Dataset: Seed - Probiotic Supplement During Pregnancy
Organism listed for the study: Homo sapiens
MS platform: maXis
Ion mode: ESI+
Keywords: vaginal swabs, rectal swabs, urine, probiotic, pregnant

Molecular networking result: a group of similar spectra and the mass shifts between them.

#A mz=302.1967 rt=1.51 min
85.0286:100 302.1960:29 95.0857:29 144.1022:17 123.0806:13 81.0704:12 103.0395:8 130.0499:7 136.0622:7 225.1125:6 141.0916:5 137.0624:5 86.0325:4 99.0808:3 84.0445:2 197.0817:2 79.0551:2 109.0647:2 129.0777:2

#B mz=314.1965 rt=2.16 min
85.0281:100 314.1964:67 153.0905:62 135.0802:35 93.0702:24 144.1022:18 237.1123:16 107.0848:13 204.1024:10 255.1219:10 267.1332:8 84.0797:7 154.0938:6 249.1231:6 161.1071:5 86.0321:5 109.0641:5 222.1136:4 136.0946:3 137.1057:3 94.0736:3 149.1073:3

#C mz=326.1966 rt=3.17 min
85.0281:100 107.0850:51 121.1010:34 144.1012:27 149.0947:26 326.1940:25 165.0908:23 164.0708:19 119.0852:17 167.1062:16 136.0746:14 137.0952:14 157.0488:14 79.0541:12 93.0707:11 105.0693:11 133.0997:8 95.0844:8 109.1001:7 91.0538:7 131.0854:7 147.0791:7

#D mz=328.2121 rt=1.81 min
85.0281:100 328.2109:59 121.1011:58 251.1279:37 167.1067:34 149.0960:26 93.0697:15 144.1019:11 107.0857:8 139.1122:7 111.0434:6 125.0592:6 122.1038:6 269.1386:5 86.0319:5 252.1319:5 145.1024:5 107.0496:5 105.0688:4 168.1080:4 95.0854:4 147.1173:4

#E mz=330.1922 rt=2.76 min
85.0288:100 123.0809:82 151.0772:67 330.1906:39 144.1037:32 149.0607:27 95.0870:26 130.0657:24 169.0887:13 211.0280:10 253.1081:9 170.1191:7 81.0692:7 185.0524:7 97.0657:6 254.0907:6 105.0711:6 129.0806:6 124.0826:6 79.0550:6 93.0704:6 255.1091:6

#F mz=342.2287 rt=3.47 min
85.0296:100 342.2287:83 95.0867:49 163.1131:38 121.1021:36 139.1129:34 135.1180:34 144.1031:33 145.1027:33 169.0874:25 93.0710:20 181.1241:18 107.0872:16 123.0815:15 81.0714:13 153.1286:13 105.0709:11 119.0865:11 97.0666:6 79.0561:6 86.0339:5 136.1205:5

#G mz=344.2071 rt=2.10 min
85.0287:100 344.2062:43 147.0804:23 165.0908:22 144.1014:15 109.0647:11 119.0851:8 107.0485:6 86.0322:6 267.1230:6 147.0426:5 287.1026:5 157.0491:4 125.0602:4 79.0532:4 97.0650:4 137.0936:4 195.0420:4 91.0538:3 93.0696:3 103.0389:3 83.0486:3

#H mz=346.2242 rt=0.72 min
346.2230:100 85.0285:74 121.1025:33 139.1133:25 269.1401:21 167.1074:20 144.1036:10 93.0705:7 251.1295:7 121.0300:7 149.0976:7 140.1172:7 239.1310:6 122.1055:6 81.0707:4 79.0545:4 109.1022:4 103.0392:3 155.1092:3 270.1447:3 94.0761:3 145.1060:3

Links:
H - D: 18.0122 (+H2O)
D - A: 26.0154 (+C2H2)
D - B: 14.0156 (+CH2)
F - D: 14.0167 (+CH2)
E - D: 1.9801 (+O -CH2)
D - C: 2.0155 (+H2)
G - D: 15.9950 (+O)

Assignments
D: [M+H]+ of CAR 10:2;O, C17H29NO5 (rule-based lipid annotation).
H: Fragments are those of a acylcarnitine. Mass fits CAR 10:1;O2, C17H31NO6, as [M+H]+. The places of the oxygens and of any double bond are not determined.
A: Level 3: CAR 8:1;O | C15H27NO5 | [M+H]+.
B: Level 3: CAR 9:2;O | C16H27NO5 | [M+H]+.
F: Level 3: CAR 11:2;O | C18H31NO5 | [M+H]+.
E: Lipid: CAR 9:2;O2 (C16H27NO6, [M+H]+). Only the carbons, unsaturation and extra oxygens of the chain are known.
C: Fragments are those of a acylcarnitine. Mass fits CAR 10:3;O, C17H27NO5, as [M+H]+. The places of the oxygens and of any double bond are not determined.
G: [M+H]+ of CAR 10:2;O2, C17H29NO6 (rule-based lipid annotation). The places of the oxygens and of any double bond are not determined.
